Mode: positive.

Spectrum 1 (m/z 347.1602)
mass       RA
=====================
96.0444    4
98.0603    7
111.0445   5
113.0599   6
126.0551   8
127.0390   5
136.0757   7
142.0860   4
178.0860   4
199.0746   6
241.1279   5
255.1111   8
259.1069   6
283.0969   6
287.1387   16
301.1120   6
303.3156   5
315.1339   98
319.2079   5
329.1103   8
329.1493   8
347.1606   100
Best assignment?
Ion C18H23N2O5+, likely [M+H]+ of C18H22N2O5; structure open. (p = 0.77). Retention time: 2.1 min.
Fragment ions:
96.0444: C5H6NO+
98.0603: C5H8NO+
111.0445: C6H7O2+
113.0599: C6H9O2+
126.0551: C6H8NO2+
127.0390: C6H7O3+
136.0757: C8H10NO+
142.0860: C7H12NO2+
178.0860: C10H12NO2+
283.0969: C17H15O4+ (loss of CH8N2O)
287.1387: C16H19N2O3+ (loss of C2H4O2)
315.1339: C17H19N2O4+ (loss of CH4O)
329.1493: C18H21N2O4+ (loss of H2O)
347.1606: C18H23N2O5+ precursor

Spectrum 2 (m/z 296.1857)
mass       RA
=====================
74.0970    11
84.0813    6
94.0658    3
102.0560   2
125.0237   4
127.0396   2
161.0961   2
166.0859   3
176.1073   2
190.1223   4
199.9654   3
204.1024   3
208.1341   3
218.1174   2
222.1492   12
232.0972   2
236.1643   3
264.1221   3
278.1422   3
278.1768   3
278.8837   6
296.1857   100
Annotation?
The ion is C16H26NO4+. (p = 0.98). Retention time: 2.1 min.
Fragment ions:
74.0970: C4H12N+
84.0813: C5H10N+
94.0658: C6H8N+
102.0560: C4H8NO2+
125.0237: C6H5O3+
127.0396: C6H7O3+
161.0961: C11H13O+
166.0859: C9H12NO2+
176.1073: C11H14NO+
190.1223: C12H16NO+
208.1341: C12H18NO2+ (loss of C4H8O2)
218.1174: C13H16NO2+ (loss of C3H10O2)
222.1492: C13H20NO2+ (loss of C3H6O2)
236.1643: C14H22NO2+ (loss of C2H4O2)
296.1857: C16H26NO4+ precursor

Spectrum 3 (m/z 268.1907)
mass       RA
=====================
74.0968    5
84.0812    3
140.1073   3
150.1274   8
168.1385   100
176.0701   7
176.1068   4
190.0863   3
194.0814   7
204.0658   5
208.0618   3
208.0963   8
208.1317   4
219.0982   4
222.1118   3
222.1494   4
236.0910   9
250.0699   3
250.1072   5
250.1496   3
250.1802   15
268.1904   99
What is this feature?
The ion is C15H26NO3+. (p = 1.00). Retention time: 2.2 min.
Fragment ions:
74.0968: C4H12N+
150.1274: C10H16N+
168.1385: C10H18NO+
250.1802: C15H24NO2+ (loss of H2O)
268.1904: C15H26NO3+ precursor

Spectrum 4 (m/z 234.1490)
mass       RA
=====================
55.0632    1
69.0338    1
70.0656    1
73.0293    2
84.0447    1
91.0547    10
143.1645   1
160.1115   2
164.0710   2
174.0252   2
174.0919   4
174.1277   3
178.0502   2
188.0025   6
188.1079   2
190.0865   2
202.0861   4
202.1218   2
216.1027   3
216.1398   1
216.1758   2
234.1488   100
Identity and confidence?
The ion is C14H20NO2+. (p = 0.95). Retention time: 2.2 min.
Fragment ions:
69.0338: C4H5O+
70.0656: C4H8N+
73.0293: C3H5O2+
84.0447: C4H6NO+
91.0547: C7H7+
160.1115: C11H14N+ (loss of C3H6O2)
164.0710: C9H10NO2+ (loss of C5H10)
174.0919: C11H12NO+ (loss of C3H8O)
174.1277: C12H16N+ (loss of C2H4O2)
188.1079: C12H14NO+ (loss of C2H6O)
190.0865: C11H12NO2+ (loss of C3H8)
234.1488: C14H20NO2+ precursor

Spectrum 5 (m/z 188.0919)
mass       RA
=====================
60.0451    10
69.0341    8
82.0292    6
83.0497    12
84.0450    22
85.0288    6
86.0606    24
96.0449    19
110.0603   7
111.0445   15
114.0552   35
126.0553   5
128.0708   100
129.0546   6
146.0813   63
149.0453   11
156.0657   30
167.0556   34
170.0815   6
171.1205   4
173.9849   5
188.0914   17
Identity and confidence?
The ion is C8H14NO4+. Class: Organooxygen compounds. (p = 1.00). Retention time: 2.2 min.
Fragment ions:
60.0451: C2H6NO+
69.0341: C4H5O+
82.0292: C4H4NO+
83.0497: C5H7O+
84.0450: C4H6NO+
85.0288: C4H5O2+
86.0606: C4H8NO+
96.0449: C5H6NO+ (loss of C3H8O3)
110.0603: C6H8NO+ (loss of C2H6O3)
111.0445: C6H7O2+ (loss of C2H7NO2)
114.0552: C5H8NO2+ (loss of C3H6O2)
126.0553: C6H8NO2+ (loss of C2H6O2)
128.0708: C6H10NO2+ (loss of C2H4O2)
129.0546: C6H9O3+ (loss of C2H5NO)
146.0813: C6H12NO3+ (loss of C2H2O)
156.0657: C7H10NO3+ (loss of CH4O)
170.0815: C8H12NO3+ (loss of H2O)
188.0914: C8H14NO4+ precursor

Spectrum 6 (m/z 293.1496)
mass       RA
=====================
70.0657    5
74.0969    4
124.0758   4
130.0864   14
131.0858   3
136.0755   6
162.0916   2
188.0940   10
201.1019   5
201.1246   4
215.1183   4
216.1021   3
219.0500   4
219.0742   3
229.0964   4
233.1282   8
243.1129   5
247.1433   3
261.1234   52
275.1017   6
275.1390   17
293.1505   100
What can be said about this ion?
The ion is C15H21N2O4+. (p = 0.94). Retention time: 2.2 min.
Fragment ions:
70.0657: C4H8N+
74.0969: C4H12N+
124.0758: C7H10NO+
130.0864: C6H12NO2+
131.0858: C10H11+
136.0755: C8H10NO+
162.0916: C10H12NO+
188.0940: C11H12N2O+•
201.1019: C12H13N2O+ (loss of C3H8O3)
201.1246: C9H17N2O3+ (loss of C6H4O)
215.1183: C13H15N2O+ (loss of C2H6O3)
216.1021: C13H14NO2+ (loss of C2H7NO2)
233.1282: C13H17N2O2+ (loss of C2H4O2)
243.1129: C14H15N2O2+ (loss of CH6O2)
261.1234: C14H17N2O3+ (loss of CH4O)
275.1390: C15H19N2O3+ (loss of H2O)
293.1505: C15H21N2O4+ precursor

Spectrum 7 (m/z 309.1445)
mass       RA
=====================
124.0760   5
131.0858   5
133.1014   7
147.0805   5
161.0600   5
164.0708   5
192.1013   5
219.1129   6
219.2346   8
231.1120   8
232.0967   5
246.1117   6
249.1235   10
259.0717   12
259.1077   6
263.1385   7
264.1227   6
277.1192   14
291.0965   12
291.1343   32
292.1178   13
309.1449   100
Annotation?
Ion C15H21N2O5+, likely [M+H]+ of C15H20N2O5; structure open. (p = 0.71). Retention time: 2.2 min.
Fragment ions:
124.0760: C7H10NO+
131.0858: C10H11+
133.1014: C10H13+
147.0805: C10H11O+
161.0600: C10H9O2+
164.0708: C9H10NO2+
192.1013: C11H14NO2+
219.1129: C12H15N2O2+ (loss of C3H6O3)
232.0967: C13H14NO3+ (loss of C2H7NO2)
249.1235: C13H17N2O3+ (loss of C2H4O2)
259.1077: C14H15N2O3+ (loss of CH6O2)
263.1385: C14H19N2O3+ (loss of CH2O2)
264.1227: C14H18NO4+ (loss of CH3NO)
277.1192: C14H17N2O4+ (loss of CH4O)
291.1343: C15H19N2O4+ (loss of H2O)
292.1178: C15H18NO5+ (loss of NH3)
309.1449: C15H21N2O5+ precursor

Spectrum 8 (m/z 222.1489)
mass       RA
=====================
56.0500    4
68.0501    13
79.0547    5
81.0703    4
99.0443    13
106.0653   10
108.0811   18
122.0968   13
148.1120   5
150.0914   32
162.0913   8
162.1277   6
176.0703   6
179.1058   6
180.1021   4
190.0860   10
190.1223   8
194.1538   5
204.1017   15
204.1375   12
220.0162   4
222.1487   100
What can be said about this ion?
The ion is C13H20NO2+. (p = 1.00). Retention time: 2.2 min.
Fragment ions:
56.0500: C3H6N+
68.0501: C4H6N+
79.0547: C6H7+
81.0703: C6H9+
99.0443: C5H7O2+
106.0653: C7H8N+
108.0811: C7H10N+
122.0968: C8H12N+
148.1120: C10H14N+ (loss of C3H6O2)
150.0914: C9H12NO+ (loss of C4H8O)
162.0913: C10H12NO+ (loss of C3H8O)
162.1277: C11H16N+ (loss of C2H4O2)
180.1021: C10H14NO2+ (loss of C3H6)
190.1223: C12H16NO+ (loss of CH4O)
194.1538: C12H20NO+ (loss of CO)
222.1487: C13H20NO2+ precursor

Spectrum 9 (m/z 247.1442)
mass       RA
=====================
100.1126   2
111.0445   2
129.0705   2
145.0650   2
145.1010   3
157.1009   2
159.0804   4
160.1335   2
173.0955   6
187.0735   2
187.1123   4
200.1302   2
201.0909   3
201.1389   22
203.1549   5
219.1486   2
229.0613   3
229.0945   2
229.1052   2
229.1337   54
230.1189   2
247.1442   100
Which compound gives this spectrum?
The ion is C14H19N2O2+. (p = 1.00). Retention time: 2.3 min.
Fragment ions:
145.0650: C10H9O+
145.1010: C11H13+
159.0804: C11H11O+ (loss of C3H8N2O)
173.0955: C12H13O+ (loss of C2H6N2O)
187.1123: C13H15O+ (loss of CH4N2O)
201.0909: C13H13O2+ (loss of CH6N2)
201.1389: C13H17N2+ (loss of CH2O2)
203.1549: C13H19N2+ (loss of CO2)
229.1337: C14H17N2O+ (loss of H2O)
247.1442: C14H19N2O2+ precursor

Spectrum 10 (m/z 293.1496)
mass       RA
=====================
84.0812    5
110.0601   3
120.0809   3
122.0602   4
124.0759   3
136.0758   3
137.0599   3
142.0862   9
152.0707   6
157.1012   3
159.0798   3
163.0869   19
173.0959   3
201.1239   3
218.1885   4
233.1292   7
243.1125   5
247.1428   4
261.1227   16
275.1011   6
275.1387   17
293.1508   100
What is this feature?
The ion is C15H21N2O4+. (p = 0.91). Retention time: 2.3 min.
Fragment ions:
84.0812: C5H10N+
110.0601: C6H8NO+
120.0809: C8H10N+
122.0602: C7H8NO+
124.0759: C7H10NO+
136.0758: C8H10NO+
137.0599: C8H9O2+
142.0862: C7H12NO2+
152.0707: C8H10NO2+
157.1012: C12H13+
159.0798: C11H11O+
163.0869: C9H11N2O+
173.0959: C12H13O+
201.1239: C9H17N2O3+ (loss of C6H4O)
233.1292: C13H17N2O2+ (loss of C2H4O2)
243.1125: C14H15N2O2+ (loss of CH6O2)
275.1387: C15H19N2O3+ (loss of H2O)
293.1508: C15H21N2O4+ precursor
Candidates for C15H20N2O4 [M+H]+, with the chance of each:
Epiderstatin, CC1CC(C)C(O)=NC1=CC(=O)CC1CC(=O)N=C(O)C1 0.19
something else 0.81

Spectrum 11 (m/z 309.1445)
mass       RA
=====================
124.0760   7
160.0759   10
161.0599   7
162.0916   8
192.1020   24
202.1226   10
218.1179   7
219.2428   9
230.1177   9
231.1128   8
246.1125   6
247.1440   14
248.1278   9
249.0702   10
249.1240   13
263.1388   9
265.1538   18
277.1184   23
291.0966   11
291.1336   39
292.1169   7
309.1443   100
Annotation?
The ion is C15H21N2O5+. (p = 0.96). Retention time: 2.3 min.
Fragment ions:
124.0760: C7H10NO+
160.0759: C10H10NO+
161.0599: C10H9O2+
162.0916: C10H12NO+
192.1020: C11H14NO2+
202.1226: C13H16NO+
218.1179: C13H16NO2+ (loss of C2H5NO3)
230.1177: C14H16NO2+ (loss of CH5NO3)
231.1128: C13H15N2O2+ (loss of C2H6O3)
246.1125: C14H16NO3+ (loss of CH5NO2)
247.1440: C14H19N2O2+ (loss of CH2O3)
248.1278: C14H18NO3+ (loss of CH3NO2)
249.1240: C13H17N2O3+ (loss of C2H4O2)
263.1388: C14H19N2O3+ (loss of CH2O2)
277.1184: C14H17N2O4+ (loss of CH4O)
291.1336: C15H19N2O4+ (loss of H2O)
309.1443: C15H21N2O5+ precursor

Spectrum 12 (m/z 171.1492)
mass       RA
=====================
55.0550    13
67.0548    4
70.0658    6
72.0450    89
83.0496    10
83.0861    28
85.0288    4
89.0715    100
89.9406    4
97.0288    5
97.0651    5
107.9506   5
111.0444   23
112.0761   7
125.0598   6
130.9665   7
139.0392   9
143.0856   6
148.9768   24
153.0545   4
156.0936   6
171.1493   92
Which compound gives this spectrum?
Ion C9H19N2O+, likely [M+H]+ of C9H18N2O; structure open. (p = 0.91). Retention time: 2.3 min.
Fragment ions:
55.0550: C4H7+
67.0548: C5H7+
70.0658: C4H8N+
72.0450: C3H6NO+ (loss of C6H13N)
83.0496: C5H7O+ (loss of C4H12N2)
83.0861: C6H11+ (loss of C3H8N2O)
89.0715: C3H9N2O+ (loss of C6H10)
97.0651: C6H9O+ (loss of C3H10N2)
112.0761: C6H10NO+ (loss of C3H9N)
171.1493: C9H19N2O+ precursor
Candidates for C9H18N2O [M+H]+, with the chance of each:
3-Cyclohexyl-1,1-dimethylurea, CN(C)C(=O)NC1CCCCC1 0.21
something else 0.79

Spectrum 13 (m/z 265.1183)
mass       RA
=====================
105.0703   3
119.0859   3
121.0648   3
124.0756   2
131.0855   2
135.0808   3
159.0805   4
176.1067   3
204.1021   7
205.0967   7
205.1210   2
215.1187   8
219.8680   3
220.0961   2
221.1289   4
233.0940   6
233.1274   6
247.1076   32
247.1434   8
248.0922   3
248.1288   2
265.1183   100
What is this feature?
The ion is C13H17N2O4+. (p = 0.98). Retention time: 2.3 min.
Fragment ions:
105.0703: C8H9+
119.0859: C9H11+
121.0648: C8H9O+
124.0756: C7H10NO+
131.0855: C10H11+
135.0808: C9H11O+
159.0805: C11H11O+
176.1067: C11H14NO+ (loss of C2H3NO3)
204.1021: C12H14NO2+ (loss of CH3NO2)
205.0967: C11H13N2O2+ (loss of C2H4O2)
221.1289: C12H17N2O2+ (loss of CO2)
247.1076: C13H15N2O3+ (loss of H2O)
248.0922: C13H14NO4+ (loss of NH3)
265.1183: C13H17N2O4+ precursor

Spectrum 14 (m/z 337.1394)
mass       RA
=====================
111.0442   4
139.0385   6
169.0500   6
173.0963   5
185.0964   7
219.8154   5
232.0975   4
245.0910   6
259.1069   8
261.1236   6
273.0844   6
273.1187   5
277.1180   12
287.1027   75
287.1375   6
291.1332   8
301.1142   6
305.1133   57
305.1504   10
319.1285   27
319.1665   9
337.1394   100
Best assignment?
The ion is C16H21N2O6+. (p = 0.99). Retention time: 2.4 min.
Fragment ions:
111.0442: C6H7O2+
139.0385: C7H7O3+
169.0500: C8H9O4+
173.0963: C12H13O+
185.0964: C13H13O+
232.0975: C13H14NO3+
261.1236: C14H17N2O3+ (loss of C2H4O3)
277.1180: C14H17N2O4+ (loss of C2H4O2)
287.1027: C15H15N2O4+ (loss of CH6O2)
305.1133: C15H17N2O5+ (loss of CH4O)
319.1285: C16H19N2O5+ (loss of H2O)
337.1394: C16H21N2O6+ precursor

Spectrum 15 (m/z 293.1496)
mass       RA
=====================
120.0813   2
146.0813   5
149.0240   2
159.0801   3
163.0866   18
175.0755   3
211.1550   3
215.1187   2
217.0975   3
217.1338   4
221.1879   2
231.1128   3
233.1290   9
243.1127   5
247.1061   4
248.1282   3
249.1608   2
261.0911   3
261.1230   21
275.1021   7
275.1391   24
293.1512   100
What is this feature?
The ion is C15H21N2O4+. (p = 0.99). Retention time: 2.4 min.
Fragment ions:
120.0813: C8H10N+
146.0813: C6H12NO3+
149.0240: C8H5O3+
159.0801: C11H11O+
163.0866: C9H11N2O+
175.0755: C11H11O2+
215.1187: C13H15N2O+ (loss of C2H6O3)
217.0975: C12H13N2O2+ (loss of C3H8O2)
217.1338: C13H17N2O+ (loss of C2H4O3)
231.1128: C13H15N2O2+ (loss of C2H6O2)
233.1290: C13H17N2O2+ (loss of C2H4O2)
243.1127: C14H15N2O2+ (loss of CH6O2)
248.1282: C14H18NO3+ (loss of CH3NO)
249.1608: C14H21N2O2+ (loss of CO2)
261.1230: C14H17N2O3+ (loss of CH4O)
275.1391: C15H19N2O3+ (loss of H2O)
293.1512: C15H21N2O4+ precursor

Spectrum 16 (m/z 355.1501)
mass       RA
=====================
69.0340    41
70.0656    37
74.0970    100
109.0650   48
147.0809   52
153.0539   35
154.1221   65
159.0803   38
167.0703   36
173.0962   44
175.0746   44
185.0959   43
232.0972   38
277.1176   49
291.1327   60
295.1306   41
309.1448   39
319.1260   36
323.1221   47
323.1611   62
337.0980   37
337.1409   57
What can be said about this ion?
The ion is C16H23N2O7+. This ion alone may not settle the call. (p = 0.97). Retention time: 2.4 min.
Fragment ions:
69.0340: C4H5O+
70.0656: C4H8N+
74.0970: C4H12N+
109.0650: C7H9O+
147.0809: C10H11O+
154.1221: C9H16NO+
159.0803: C11H11O+
167.0703: C9H11O3+
173.0962: C12H13O+
185.0959: C13H13O+
232.0972: C13H14NO3+
309.1448: C15H21N2O5+ (loss of CH2O2)
337.1409: C16H21N2O6+ (loss of H2O)

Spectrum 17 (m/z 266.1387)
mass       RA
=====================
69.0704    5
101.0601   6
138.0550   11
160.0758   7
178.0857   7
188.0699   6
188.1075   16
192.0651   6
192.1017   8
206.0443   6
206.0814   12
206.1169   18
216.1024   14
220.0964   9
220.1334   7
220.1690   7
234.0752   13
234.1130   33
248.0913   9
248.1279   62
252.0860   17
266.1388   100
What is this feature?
The ion is C14H20NO4+. (p = 1.00). Retention time: 2.4 min.
Fragment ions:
69.0704: C5H9+
101.0601: C5H9O2+
138.0550: C7H8NO2+
160.0758: C10H10NO+
178.0857: C10H12NO2+ (loss of C4H8O2)
188.1075: C12H14NO+ (loss of C2H6O3)
192.0651: C10H10NO3+ (loss of C4H10O)
192.1017: C11H14NO2+ (loss of C3H6O2)
206.0814: C11H12NO3+ (loss of C3H8O)
216.1024: C13H14NO2+ (loss of CH6O2)
220.0964: C12H14NO3+ (loss of C2H6O)
220.1334: C13H18NO2+ (loss of CH2O2)
234.1130: C13H16NO3+ (loss of CH4O)
248.1279: C14H18NO3+ (loss of H2O)
266.1388: C14H20NO4+ precursor

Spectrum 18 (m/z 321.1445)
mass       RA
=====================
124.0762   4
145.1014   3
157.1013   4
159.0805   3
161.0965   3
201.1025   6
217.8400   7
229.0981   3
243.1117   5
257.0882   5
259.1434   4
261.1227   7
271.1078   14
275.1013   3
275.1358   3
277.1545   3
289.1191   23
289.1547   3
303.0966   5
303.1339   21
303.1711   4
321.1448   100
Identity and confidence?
The ion is C16H21N2O5+. (p = 0.97). Retention time: 2.4 min.
Fragment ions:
124.0762: C7H10NO+
145.1014: C11H13+
157.1013: C12H13+
159.0805: C11H11O+
161.0965: C11H13O+
201.1025: C12H13N2O+
229.0981: C13H13N2O2+ (loss of C3H8O3)
271.1078: C15H15N2O3+ (loss of CH6O2)
277.1545: C15H21N2O3+ (loss of CO2)
289.1191: C15H17N2O4+ (loss of CH4O)
303.1339: C16H19N2O4+ (loss of H2O)
321.1448: C16H21N2O5+ precursor

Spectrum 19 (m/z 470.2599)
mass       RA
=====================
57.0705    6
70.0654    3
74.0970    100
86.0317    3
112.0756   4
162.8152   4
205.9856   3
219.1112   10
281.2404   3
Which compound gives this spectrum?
No annotation. Retention time: 2.4 min.

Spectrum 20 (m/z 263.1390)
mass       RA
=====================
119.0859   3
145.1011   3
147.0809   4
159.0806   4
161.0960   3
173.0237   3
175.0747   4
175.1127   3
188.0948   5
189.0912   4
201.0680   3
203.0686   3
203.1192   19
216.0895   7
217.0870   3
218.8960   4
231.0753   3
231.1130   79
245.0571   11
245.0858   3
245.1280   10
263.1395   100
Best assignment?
The ion is C14H19N2O3+. (p = 0.98). Retention time: 2.4 min.
Fragment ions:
119.0859: C9H11+
147.0809: C10H11O+
159.0806: C11H11O+
161.0960: C11H13O+
175.0747: C11H11O2+ (loss of C3H8N2O)
189.0912: C12H13O2+ (loss of C2H6N2O)
203.1192: C12H15N2O+ (loss of C2H4O2)
231.1130: C13H15N2O2+ (loss of CH4O)
245.1280: C14H17N2O2+ (loss of H2O)
263.1395: C14H19N2O3+ precursor

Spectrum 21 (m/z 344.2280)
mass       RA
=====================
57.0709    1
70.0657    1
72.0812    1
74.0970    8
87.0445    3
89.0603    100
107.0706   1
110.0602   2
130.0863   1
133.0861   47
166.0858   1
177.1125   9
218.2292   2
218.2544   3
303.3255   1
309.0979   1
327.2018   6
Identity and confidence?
[M+NH4]+ of C14H30O8: heptaethylene glycol, OCCOCCOCCOCCOCCOCCOCCO. Class: Organooxygen compounds. (p = 0.94). Retention time: 2.4 min.
Fragment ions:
89.0603: C4H9O2+
133.0861: C6H13O3+
177.1125: C8H17O4+
327.2018: C14H31O8+ (loss of NH3)
Candidates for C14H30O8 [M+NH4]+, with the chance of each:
heptaethylene glycol, OCCOCCOCCOCCOCCOCCOCCO 0.94
something else 0.06

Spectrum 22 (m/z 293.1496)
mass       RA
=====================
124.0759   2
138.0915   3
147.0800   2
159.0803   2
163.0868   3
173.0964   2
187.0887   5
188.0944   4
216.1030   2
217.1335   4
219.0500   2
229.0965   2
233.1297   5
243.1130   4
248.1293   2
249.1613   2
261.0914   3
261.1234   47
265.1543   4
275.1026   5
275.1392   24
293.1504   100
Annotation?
The ion is C15H21N2O4+. (p = 0.99). Retention time: 2.5 min.
Fragment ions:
124.0759: C7H10NO+
138.0915: C8H12NO+
147.0800: C10H11O+
159.0803: C11H11O+
163.0868: C9H11N2O+
173.0964: C12H13O+
217.1335: C13H17N2O+ (loss of C2H4O3)
233.1297: C13H17N2O2+ (loss of C2H4O2)
243.1130: C14H15N2O2+ (loss of CH6O2)
248.1293: C14H18NO3+ (loss of CH3NO)
261.1234: C14H17N2O3+ (loss of CH4O)
265.1543: C14H21N2O3+ (loss of CO)
275.1392: C15H19N2O3+ (loss of H2O)
293.1504: C15H21N2O4+ precursor

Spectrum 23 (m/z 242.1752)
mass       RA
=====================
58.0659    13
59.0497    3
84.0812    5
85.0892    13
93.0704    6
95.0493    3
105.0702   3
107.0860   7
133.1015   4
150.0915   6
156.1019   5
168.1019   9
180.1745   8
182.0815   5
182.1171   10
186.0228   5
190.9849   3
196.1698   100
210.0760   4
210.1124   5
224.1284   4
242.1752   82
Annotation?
Ion C13H24NO3+, likely [M+H]+ of C13H23NO3; structure open. (p = 0.81). Retention time: 2.5 min.
Fragment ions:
58.0659: C3H8N+
84.0812: C5H10N+
93.0704: C7H9+
107.0860: C8H11+
156.1019: C8H14NO2+ (loss of C5H10O)
168.1019: C9H14NO2+ (loss of C4H10O)
180.1745: C12H22N+ (loss of CH2O3)
182.1171: C10H16NO2+ (loss of C3H8O)
196.1698: C12H22NO+ (loss of CH2O2)
242.1752: C13H24NO3+ precursor

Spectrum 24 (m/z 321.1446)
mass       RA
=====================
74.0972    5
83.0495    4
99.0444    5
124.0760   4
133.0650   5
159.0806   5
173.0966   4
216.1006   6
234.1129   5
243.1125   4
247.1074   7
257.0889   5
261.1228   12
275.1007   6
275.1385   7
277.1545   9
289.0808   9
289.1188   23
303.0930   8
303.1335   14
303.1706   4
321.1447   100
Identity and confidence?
The ion is C16H21N2O5+. (p = 0.94). Retention time: 2.5 min.
Fragment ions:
74.0972: C4H12N+
83.0495: C5H7O+
99.0444: C5H7O2+
124.0760: C7H10NO+
133.0650: C9H9O+
159.0806: C11H11O+
173.0966: C12H13O+
234.1129: C13H16NO3+ (loss of C3H5NO2)
243.1125: C14H15N2O2+ (loss of C2H6O3)
247.1074: C13H15N2O3+ (loss of C3H6O2)
277.1545: C15H21N2O3+ (loss of CO2)
289.1188: C15H17N2O4+ (loss of CH4O)
321.1447: C16H21N2O5+ precursor

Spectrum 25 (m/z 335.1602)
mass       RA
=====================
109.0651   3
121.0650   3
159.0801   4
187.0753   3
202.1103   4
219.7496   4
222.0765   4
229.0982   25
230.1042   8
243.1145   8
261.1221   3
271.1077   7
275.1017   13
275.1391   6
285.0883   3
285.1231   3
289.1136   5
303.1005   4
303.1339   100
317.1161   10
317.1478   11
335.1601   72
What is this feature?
The ion is C17H23N2O5+. (p = 0.90). Retention time: 2.5 min.
Fragment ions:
222.0765: C11H12NO4+
229.0982: C13H13N2O2+
271.1077: C15H15N2O3+ (loss of C2H8O2)
275.1391: C15H19N2O3+ (loss of C2H4O2)
303.1339: C16H19N2O4+ (loss of CH4O)
335.1601: C17H23N2O5+ precursor

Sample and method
Source given for the study: environmental samples
Instrument: Q Exactive HF
Preparation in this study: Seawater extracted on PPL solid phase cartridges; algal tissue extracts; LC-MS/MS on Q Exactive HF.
Sample metadata: water position: Mid_water; extract: PPL solid phase extraction; setting: kelp forest site 1; material: seawater dissolved organic matter
Title: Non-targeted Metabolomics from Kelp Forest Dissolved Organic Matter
